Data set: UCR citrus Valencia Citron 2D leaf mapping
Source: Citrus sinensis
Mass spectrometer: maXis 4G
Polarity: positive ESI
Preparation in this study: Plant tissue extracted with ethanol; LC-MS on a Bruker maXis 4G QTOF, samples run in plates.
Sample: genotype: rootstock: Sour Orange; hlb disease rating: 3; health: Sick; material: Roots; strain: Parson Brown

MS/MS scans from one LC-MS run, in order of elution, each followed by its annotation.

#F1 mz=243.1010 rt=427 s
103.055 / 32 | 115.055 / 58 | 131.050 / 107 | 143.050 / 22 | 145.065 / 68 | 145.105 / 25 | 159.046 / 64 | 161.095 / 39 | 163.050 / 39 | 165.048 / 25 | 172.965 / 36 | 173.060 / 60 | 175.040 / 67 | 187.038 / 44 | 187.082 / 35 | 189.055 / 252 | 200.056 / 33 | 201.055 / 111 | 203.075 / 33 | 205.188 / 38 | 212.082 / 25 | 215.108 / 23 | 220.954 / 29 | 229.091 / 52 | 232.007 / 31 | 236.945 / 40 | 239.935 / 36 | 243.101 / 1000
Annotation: Composition C15H15O3+; not identified further. Class: Coumarins and derivatives. Estimated probability 0.98.
Annotated peaks: 103.055: C8H7+ | 115.055: C9H7+ | 131.050: C9H7O+ | 143.050: C10H7O+ | 145.065: C10H9O+ (loss of C5H6O2) | 161.095: C11H13O+ (loss of C4H2O2) | 173.060: C11H9O2+ (loss of C4H6O) | 175.040: C10H7O3+ (loss of C5H8) | 187.038: C11H7O3+ (loss of C4H8) | 189.055: C11H9O3+ (loss of C4H6) | 201.055: C12H9O3+ (loss of C3H6) | 215.108: C14H15O2+ (loss of CO) | 243.101: C15H15O3+ (precursor)

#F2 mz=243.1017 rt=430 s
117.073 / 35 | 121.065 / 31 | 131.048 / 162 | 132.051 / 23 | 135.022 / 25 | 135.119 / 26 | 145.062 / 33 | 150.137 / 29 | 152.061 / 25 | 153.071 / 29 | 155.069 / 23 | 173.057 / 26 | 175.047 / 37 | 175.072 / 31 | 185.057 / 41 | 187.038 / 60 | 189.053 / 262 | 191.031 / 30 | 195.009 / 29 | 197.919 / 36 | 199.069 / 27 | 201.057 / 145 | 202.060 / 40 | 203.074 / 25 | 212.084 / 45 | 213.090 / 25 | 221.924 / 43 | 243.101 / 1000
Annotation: Composition C15H15O3+; not identified further. Class: Coumarins and derivatives. Estimated probability 0.99.
Chance of each structure for C15H16O4 [M+H-H2O]+: Auraptenol, C=C(C)C(O)Cc1c(OC)ccc2ccc(=O)oc12 0.13 | something else 0.87
Annotated peaks: 121.065: C8H9O+ | 131.048: C9H7O+ | 153.071: C12H9+ (loss of C3H6O3) | 155.069: C8H11O3+ (loss of C7H4) | 187.038: C11H7O3+ (loss of C4H8) | 189.053: C11H9O3+ (loss of C4H6) | 213.090: C14H13O2+ (loss of CH2O) | 243.101: C15H15O3+ (precursor)

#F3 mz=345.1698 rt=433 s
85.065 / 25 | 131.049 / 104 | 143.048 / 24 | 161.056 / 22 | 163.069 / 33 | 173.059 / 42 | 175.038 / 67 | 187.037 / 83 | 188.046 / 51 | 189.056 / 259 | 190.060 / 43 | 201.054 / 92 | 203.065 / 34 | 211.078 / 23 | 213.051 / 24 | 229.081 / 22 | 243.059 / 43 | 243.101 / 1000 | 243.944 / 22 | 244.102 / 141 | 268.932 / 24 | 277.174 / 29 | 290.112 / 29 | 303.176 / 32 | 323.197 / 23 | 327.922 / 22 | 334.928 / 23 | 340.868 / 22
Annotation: Ion C20H25O5+, likely [M+H]+ of C20H24O5; structure open. Class: Coumarins and derivatives. Estimated probability 0.93.
Chance of each structure: COc1ccc2ccc(=O)oc2c1CC=C(C)COC(=O)CC(C)C as [M+H]+ 0.07 | COc1ccc2ccc(=O)oc2c1CC(OC(=O)CC(C)C)C(C)(C)O as [M+H-H2O]+ 0.04 | C=C(C)C(Cc1c(OC)ccc2ccc(=O)oc12)OC(=O)CC(C)C as [M+H]+ (in silico) 0.03 | COc1ccc2ccc(=O)oc2c1C(COC(=O)CC(C)C)=C(C)C as [M+H]+ 0.03 | something else 0.83
Annotated peaks: 131.049: C9H7O+ | 173.059: C11H9O2+ | 175.038: C10H7O3+ | 187.037: C11H7O3+ | 201.054: C12H9O3+ | 243.101: C15H15O3+

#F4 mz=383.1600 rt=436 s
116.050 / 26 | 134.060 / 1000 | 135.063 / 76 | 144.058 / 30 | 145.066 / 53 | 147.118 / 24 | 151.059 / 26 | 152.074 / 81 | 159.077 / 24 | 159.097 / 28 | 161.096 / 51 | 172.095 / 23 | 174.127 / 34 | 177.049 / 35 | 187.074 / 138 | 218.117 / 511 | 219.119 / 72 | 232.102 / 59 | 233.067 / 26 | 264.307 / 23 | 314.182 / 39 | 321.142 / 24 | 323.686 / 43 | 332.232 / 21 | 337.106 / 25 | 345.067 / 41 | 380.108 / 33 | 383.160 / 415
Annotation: Ion C21H23N2O5+, likely [M+H]+ of C21H22N2O5; structure open. Estimated probability 0.92.
Annotated peaks: 134.060: C8H8NO+ | 145.066: C10H9O+ | 161.096: C11H13O+ | 187.074: C12H11O2+ | 218.117: C13H16NO2+ | 383.160: C21H23N2O5+ (precursor)

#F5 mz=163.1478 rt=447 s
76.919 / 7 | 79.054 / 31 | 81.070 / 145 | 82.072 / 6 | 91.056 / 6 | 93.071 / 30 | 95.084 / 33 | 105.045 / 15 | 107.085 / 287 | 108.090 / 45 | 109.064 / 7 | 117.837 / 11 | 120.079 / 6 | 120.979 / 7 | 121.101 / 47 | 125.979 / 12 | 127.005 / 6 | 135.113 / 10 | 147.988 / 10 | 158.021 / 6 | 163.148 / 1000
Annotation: Composition C12H19+; not identified further. Estimated probability 1.00.
Annotated peaks: 79.054: C6H7+ (loss of C6H12) | 81.070: C6H9+ (loss of C6H10) | 93.071: C7H9+ (loss of C5H10) | 95.084: C7H11+ (loss of C5H8) | 107.085: C8H11+ (loss of C4H8) | 121.101: C9H13+ (loss of C3H6) | 163.148: C12H19+ (precursor)

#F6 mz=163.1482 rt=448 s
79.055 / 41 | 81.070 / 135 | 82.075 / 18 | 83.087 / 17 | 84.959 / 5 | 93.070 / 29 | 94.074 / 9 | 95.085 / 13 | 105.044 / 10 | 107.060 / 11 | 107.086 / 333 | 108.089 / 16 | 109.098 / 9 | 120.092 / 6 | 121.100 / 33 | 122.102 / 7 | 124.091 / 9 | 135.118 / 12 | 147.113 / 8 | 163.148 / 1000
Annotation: Composition C12H19+; not identified further. Estimated probability 1.00.
Annotated peaks: 79.055: C6H7+ (loss of C6H12) | 81.070: C6H9+ (loss of C6H10) | 93.070: C7H9+ (loss of C5H10) | 107.086: C8H11+ (loss of C4H8) | 121.100: C9H13+ (loss of C3H6) | 163.148: C12H19+ (precursor)

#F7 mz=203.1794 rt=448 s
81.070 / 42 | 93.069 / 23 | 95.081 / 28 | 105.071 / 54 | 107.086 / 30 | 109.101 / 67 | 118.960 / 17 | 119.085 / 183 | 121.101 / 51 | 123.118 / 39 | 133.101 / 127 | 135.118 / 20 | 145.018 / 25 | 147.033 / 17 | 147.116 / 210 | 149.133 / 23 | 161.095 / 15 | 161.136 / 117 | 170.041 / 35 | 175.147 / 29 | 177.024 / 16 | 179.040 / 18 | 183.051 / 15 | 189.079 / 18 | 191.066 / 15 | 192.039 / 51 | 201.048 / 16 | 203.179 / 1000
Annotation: Composition C15H23+; not identified further. Estimated probability 1.00.
Annotated peaks: 81.070: C6H9+ | 93.069: C7H9+ | 105.071: C8H9+ (loss of C7H14) | 107.086: C8H11+ (loss of C7H12) | 109.101: C8H13+ (loss of C7H10) | 119.085: C9H11+ (loss of C6H12) | 121.101: C9H13+ (loss of C6H10) | 123.118: C9H15+ (loss of C6H8) | 133.101: C10H13+ (loss of C5H10) | 135.118: C10H15+ (loss of C5H8) | 147.116: C11H15+ (loss of C4H8) | 149.133: C11H17+ (loss of C4H6) | 175.147: C13H19+ (loss of C2H4) | 203.179: C15H23+ (precursor)

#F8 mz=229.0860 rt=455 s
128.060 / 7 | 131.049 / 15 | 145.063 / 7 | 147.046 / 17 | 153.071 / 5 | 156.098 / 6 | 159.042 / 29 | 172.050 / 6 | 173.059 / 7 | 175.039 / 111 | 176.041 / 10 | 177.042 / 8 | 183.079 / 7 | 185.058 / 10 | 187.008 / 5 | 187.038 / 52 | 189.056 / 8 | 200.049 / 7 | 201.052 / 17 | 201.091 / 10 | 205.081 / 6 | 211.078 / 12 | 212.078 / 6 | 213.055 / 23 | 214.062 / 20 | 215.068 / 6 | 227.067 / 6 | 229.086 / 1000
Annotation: Composition C14H13O3+; not identified further. Estimated probability 1.00.
Annotated peaks: 131.049: C9H7O+ (loss of C5H6O2) | 145.063: C10H9O+ (loss of C4H4O2) | 153.071: C12H9+ (loss of C2H4O3) | 173.059: C11H9O2+ (loss of C3H4O) | 175.039: C10H7O3+ (loss of C4H6) | 183.079: C13H11O+ (loss of CH2O2) | 185.058: C12H9O2+ (loss of C2H4O) | 187.038: C11H7O3+ (loss of C3H6) | 189.056: C11H9O3+ (loss of C3H4) | 201.091: C13H13O2+ (loss of CO) | 213.055: C13H9O3+ (loss of CH4) | 215.068: C13H11O3+ (loss of CH2) | 229.086: C14H13O3+ (precursor)

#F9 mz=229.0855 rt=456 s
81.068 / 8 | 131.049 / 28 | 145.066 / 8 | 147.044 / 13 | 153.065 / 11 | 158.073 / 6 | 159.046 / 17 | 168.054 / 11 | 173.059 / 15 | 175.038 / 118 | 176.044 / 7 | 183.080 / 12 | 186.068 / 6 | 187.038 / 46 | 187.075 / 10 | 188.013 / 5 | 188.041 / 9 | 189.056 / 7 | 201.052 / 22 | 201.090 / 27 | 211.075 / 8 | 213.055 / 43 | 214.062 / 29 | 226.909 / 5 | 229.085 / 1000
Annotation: Composition C14H13O3+; not identified further. Estimated probability 1.00.
Annotated peaks: 131.049: C9H7O+ (loss of C5H6O2) | 145.066: C10H9O+ (loss of C4H4O2) | 147.044: C9H7O2+ (loss of C5H6O) | 173.059: C11H9O2+ (loss of C3H4O) | 175.038: C10H7O3+ (loss of C4H6) | 183.080: C13H11O+ (loss of CH2O2) | 187.038: C11H7O3+ (loss of C3H6) | 187.075: C12H11O2+ (loss of C2H2O) | 189.056: C11H9O3+ (loss of C3H4) | 201.090: C13H13O2+ (loss of CO) | 211.075: C14H11O2+ (loss of H2O) | 213.055: C13H9O3+ (loss of CH4) | 229.085: C14H13O3+ (precursor)

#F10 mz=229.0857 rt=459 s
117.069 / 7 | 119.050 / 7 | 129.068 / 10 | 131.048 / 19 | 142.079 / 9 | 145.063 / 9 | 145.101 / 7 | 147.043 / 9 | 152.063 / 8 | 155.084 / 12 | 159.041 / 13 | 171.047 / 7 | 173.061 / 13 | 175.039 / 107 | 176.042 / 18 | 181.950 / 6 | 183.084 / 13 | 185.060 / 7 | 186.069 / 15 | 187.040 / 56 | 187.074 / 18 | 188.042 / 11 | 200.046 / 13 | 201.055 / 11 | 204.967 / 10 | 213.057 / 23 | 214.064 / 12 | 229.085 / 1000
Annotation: Ion C14H13O3+, likely [M+H]+ of C14H12O3; structure open. Estimated probability 0.95.
Chance of each structure for C14H12O3 [M+H]+: Seselin, CC1(C)C=Cc2c(ccc3ccc(=O)oc23)O1 0.19 | Xanthyletin, CC1(C)C=Cc2cc3ccc(=O)oc3cc2O1 0.11 | something else 0.70
Annotated peaks: 117.069: C9H9+ | 119.050: C8H7O+ | 131.048: C9H7O+ (loss of C5H6O2) | 145.063: C10H9O+ (loss of C4H4O2) | 145.101: C11H13+ (loss of C3O3) | 147.043: C9H7O2+ (loss of C5H6O) | 155.084: C12H11+ (loss of C2H2O3) | 173.061: C11H9O2+ (loss of C3H4O) | 175.039: C10H7O3+ (loss of C4H6) | 185.060: C12H9O2+ (loss of C2H4O) | 187.040: C11H7O3+ (loss of C3H6) | 187.074: C12H11O2+ (loss of C2H2O) | 201.055: C12H9O3+ (loss of C2H4) | 229.085: C14H13O3+ (precursor)

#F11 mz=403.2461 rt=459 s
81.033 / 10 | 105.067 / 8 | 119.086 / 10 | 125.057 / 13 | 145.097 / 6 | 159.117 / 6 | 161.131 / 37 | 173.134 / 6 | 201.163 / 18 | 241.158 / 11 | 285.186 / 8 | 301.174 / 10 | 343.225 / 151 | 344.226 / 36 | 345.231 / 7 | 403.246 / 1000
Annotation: Ion C22H36NaO5+, likely [M+Na]+ of C22H36O5; structure open. Class: Prenol lipids. Estimated probability 0.98.
Annotated peaks: 81.033: C5H5O+ | 119.086: C9H11+ | 125.057: C5H10NaO2+ | 159.117: C12H15+ | 241.158: C15H22NaO+ | 285.186: C19H25O2+ | 343.225: C20H32NaO3+ (loss of C2H4O2) | 403.246: C22H36NaO5+ (precursor)

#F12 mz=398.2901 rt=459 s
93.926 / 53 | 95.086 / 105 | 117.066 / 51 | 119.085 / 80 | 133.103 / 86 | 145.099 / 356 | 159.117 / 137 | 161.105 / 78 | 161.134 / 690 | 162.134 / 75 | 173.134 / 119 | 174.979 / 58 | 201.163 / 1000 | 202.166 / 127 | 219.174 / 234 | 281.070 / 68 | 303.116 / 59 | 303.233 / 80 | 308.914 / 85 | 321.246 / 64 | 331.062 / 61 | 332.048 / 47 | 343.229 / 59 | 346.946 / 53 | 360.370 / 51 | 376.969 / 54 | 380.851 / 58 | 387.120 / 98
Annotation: Ion C22H40NO5+, likely [M+NH4]+ of C22H36O5; structure open. Class: Prenol lipids. Estimated probability 0.93.
Annotated peaks: 95.086: C7H11+ | 119.085: C9H11+ | 159.117: C12H15+ | 161.134: C12H17+ | 201.163: C15H21+ | 219.174: C15H23O+ | 303.233: C20H31O2+ (loss of C2H9NO3)

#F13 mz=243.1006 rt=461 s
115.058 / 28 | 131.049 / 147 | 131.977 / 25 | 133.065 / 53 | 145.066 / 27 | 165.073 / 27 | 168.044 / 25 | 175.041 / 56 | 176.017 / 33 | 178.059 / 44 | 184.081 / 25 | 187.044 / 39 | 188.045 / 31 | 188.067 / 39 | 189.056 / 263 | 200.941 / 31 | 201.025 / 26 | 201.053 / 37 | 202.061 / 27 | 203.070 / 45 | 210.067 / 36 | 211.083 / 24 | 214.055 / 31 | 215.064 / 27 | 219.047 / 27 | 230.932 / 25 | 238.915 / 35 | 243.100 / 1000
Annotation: Composition C15H15O3+; not identified further. Class: Coumarins and derivatives. Estimated probability 0.92.
Chance of each structure: Micromarin F, COc1ccc2ccc(=O)oc2c1CC=C(C)CO as [M+H-H2O]+ 0.12 | Auraptenol, C=C(C)C(O)Cc1c(OC)ccc2ccc(=O)oc12 as [M+H-H2O]+ 0.09 | Meranzin, COc1ccc2ccc(=O)oc2c1CC(O)C(C)(C)O as [M+H-2H2O]+ 0.04 | something else 0.75
Annotated peaks: 131.049: C9H7O+ | 133.065: C9H9O+ | 189.056: C11H9O3+ (loss of C4H6) | 201.053: C12H9O3+ (loss of C3H6) | 203.070: C12H11O3+ (loss of C3H4) | 243.100: C15H15O3+ (precursor)

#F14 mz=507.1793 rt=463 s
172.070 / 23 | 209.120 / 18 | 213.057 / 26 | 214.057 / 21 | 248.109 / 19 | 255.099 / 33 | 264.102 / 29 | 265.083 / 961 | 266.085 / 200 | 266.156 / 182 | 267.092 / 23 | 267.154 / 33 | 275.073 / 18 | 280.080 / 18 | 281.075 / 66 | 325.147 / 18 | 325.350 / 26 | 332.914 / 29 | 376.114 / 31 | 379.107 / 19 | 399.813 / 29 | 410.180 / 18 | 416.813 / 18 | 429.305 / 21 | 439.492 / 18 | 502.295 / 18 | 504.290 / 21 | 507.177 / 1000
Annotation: Composition C30H28NaO6+; not identified further. Class: Coumarins and derivatives. This ion alone may not settle the call. Estimated probability 0.92.

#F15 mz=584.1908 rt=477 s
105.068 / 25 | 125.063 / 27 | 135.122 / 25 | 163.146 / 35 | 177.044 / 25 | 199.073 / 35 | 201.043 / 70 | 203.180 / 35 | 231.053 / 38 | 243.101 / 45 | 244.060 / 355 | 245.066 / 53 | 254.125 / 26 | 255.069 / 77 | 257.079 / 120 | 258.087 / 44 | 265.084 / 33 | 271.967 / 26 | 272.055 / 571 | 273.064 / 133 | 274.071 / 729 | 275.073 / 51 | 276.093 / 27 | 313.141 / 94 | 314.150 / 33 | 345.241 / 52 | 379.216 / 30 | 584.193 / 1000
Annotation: Composition C33H30NO9+; not identified further. Estimated probability 0.92.
Annotated peaks: 243.101: C15H15O3+ | 244.060: C13H10NO4+ | 255.069: C8H15O9+ | 257.079: C15H13O4+ | 265.084: C17H13O3+ | 272.055: C14H10NO5+ | 274.071: C14H12NO5+ | 313.141: C19H21O4+ | 584.193: C33H30NO9+ (precursor)

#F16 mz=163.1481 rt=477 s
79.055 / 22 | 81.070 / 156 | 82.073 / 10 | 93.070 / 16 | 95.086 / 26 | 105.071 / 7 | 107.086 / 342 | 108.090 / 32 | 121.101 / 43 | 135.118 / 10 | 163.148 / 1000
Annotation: Composition C12H19+; not identified further. Estimated probability 1.00.
Annotated peaks: 79.055: C6H7+ (loss of C6H12) | 81.070: C6H9+ (loss of C6H10) | 93.070: C7H9+ (loss of C5H10) | 95.086: C7H11+ (loss of C5H8) | 107.086: C8H11+ (loss of C4H8) | 121.101: C9H13+ (loss of C3H6) | 163.148: C12H19+ (precursor)

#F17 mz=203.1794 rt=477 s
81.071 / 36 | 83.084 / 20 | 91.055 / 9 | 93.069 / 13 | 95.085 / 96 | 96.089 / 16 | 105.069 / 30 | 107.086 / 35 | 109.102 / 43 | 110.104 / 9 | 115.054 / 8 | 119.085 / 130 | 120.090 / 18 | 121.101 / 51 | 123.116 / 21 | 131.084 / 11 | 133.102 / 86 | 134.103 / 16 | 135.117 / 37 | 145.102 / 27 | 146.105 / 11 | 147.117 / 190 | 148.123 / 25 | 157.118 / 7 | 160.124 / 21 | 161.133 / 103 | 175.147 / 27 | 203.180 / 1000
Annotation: Composition C15H23+; not identified further. Estimated probability 1.00.
Annotated peaks: 81.071: C6H9+ | 83.084: C6H11+ | 91.055: C7H7+ | 93.069: C7H9+ | 95.085: C7H11+ | 105.069: C8H9+ (loss of C7H14) | 107.086: C8H11+ (loss of C7H12) | 109.102: C8H13+ (loss of C7H10) | 119.085: C9H11+ (loss of C6H12) | 121.101: C9H13+ (loss of C6H10) | 123.116: C9H15+ (loss of C6H8) | 131.084: C10H11+ (loss of C5H12) | 133.102: C10H13+ (loss of C5H10) | 135.117: C10H15+ (loss of C5H8) | 145.102: C11H13+ (loss of C4H10) | 147.117: C11H15+ (loss of C4H8) | 161.133: C12H17+ (loss of C3H6) | 175.147: C13H19+ (loss of C2H4) | 203.180: C15H23+ (precursor)

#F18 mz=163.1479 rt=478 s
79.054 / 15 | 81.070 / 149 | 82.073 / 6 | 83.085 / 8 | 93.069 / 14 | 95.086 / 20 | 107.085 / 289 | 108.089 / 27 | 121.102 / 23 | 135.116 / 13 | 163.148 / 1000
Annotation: Composition C12H19+; not identified further. Estimated probability 1.00.
Annotated peaks: 79.054: C6H7+ (loss of C6H12) | 81.070: C6H9+ (loss of C6H10) | 93.069: C7H9+ (loss of C5H10) | 95.086: C7H11+ (loss of C5H8) | 107.085: C8H11+ (loss of C4H8) | 121.102: C9H13+ (loss of C3H6) | 135.116: C10H15+ (loss of C2H4) | 163.148: C12H19+ (precursor)

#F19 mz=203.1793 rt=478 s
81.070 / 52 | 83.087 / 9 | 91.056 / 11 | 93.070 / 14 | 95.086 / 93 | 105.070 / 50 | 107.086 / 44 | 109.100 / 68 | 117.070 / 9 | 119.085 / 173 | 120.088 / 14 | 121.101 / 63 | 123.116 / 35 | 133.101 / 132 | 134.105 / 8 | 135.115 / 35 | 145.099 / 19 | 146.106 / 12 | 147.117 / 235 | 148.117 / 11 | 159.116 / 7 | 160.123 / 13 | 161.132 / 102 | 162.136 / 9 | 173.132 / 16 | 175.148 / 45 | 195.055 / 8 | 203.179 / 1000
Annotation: Composition C15H23+; not identified further. Estimated probability 1.00.
Annotated peaks: 81.070: C6H9+ | 93.070: C7H9+ | 95.086: C7H11+ | 105.070: C8H9+ (loss of C7H14) | 107.086: C8H11+ (loss of C7H12) | 109.100: C8H13+ (loss of C7H10) | 119.085: C9H11+ (loss of C6H12) | 121.101: C9H13+ (loss of C6H10) | 123.116: C9H15+ (loss of C6H8) | 133.101: C10H13+ (loss of C5H10) | 147.117: C11H15+ (loss of C4H8) | 161.132: C12H17+ (loss of C3H6) | 173.132: C13H17+ (loss of C2H6) | 175.148: C13H19+ (loss of C2H4) | 203.179: C15H23+ (precursor)

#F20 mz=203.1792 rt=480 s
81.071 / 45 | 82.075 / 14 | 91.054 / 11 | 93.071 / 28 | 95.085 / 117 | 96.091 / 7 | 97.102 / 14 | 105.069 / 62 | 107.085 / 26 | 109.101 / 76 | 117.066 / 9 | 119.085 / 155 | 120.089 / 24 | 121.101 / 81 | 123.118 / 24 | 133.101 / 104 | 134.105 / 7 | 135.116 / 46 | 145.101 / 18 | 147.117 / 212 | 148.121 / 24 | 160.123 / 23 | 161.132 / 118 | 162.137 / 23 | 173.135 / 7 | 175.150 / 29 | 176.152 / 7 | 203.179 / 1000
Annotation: Composition C15H23+; not identified further. Estimated probability 1.00.
Annotated peaks: 81.071: C6H9+ | 91.054: C7H7+ | 93.071: C7H9+ | 95.085: C7H11+ | 97.102: C7H13+ | 105.069: C8H9+ (loss of C7H14) | 107.085: C8H11+ (loss of C7H12) | 109.101: C8H13+ (loss of C7H10) | 119.085: C9H11+ (loss of C6H12) | 121.101: C9H13+ (loss of C6H10) | 123.118: C9H15+ (loss of C6H8) | 133.101: C10H13+ (loss of C5H10) | 135.116: C10H15+ (loss of C5H8) | 145.101: C11H13+ (loss of C4H10) | 147.117: C11H15+ (loss of C4H8) | 161.132: C12H17+ (loss of C3H6) | 175.150: C13H19+ (loss of C2H4) | 203.179: C15H23+ (precursor)

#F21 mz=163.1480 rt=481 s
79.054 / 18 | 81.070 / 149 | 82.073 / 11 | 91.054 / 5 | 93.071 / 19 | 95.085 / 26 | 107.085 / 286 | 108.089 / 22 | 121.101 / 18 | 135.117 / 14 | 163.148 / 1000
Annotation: Composition C12H19+; not identified further. Estimated probability 1.00.
Annotated peaks: 79.054: C6H7+ (loss of C6H12) | 81.070: C6H9+ (loss of C6H10) | 93.071: C7H9+ (loss of C5H10) | 95.085: C7H11+ (loss of C5H8) | 107.085: C8H11+ (loss of C4H8) | 121.101: C9H13+ (loss of C3H6) | 135.117: C10H15+ (loss of C2H4) | 163.148: C12H19+ (precursor)

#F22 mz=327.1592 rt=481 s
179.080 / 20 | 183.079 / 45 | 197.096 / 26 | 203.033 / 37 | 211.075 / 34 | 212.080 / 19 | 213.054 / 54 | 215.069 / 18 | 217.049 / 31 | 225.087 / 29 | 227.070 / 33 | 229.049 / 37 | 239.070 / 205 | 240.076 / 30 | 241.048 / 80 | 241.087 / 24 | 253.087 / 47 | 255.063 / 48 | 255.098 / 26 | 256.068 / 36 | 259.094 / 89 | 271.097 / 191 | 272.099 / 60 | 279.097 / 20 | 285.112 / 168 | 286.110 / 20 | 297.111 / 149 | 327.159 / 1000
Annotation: Ion C20H23O4+, likely [M+H]+ of C20H22O4; structure open. Estimated probability 0.97.
Chance of each structure for C20H22O4 [M+H]+: Dentatin, C=CC(C)(C)c1c2c(c(OC)c3ccc(=O)oc13)C=CC(C)(C)O2 0.17 | C=CC(C)(C)c1c(OC)c2c(c3ccc(=O)oc13)OC(C)(C)C=C2 0.17 | something else 0.66
Annotated peaks: 183.079: C13H11O+ | 197.096: C14H13O+ | 203.033: C11H7O4+ | 211.075: C14H11O2+ | 213.054: C13H9O3+ | 215.069: C13H11O3+ | 217.049: C12H9O4+ | 227.070: C14H11O3+ | 229.049: C13H9O4+ (loss of C7H14) | 239.070: C15H11O3+ (loss of C5H12O) | 241.048: C14H9O4+ (loss of C6H14) | 241.087: C15H13O3+ (loss of C5H10O) | 253.087: C16H13O3+ (loss of C4H10O) | 255.063: C15H11O4+ (loss of C5H12) | 259.094: C15H15O4+ (loss of C5H8) | 271.097: C16H15O4+ (loss of C4H8) | 285.112: C17H17O4+ (loss of C3H6) | 297.111: C18H17O4+ (loss of C2H6) | 327.159: C20H23O4+ (precursor)
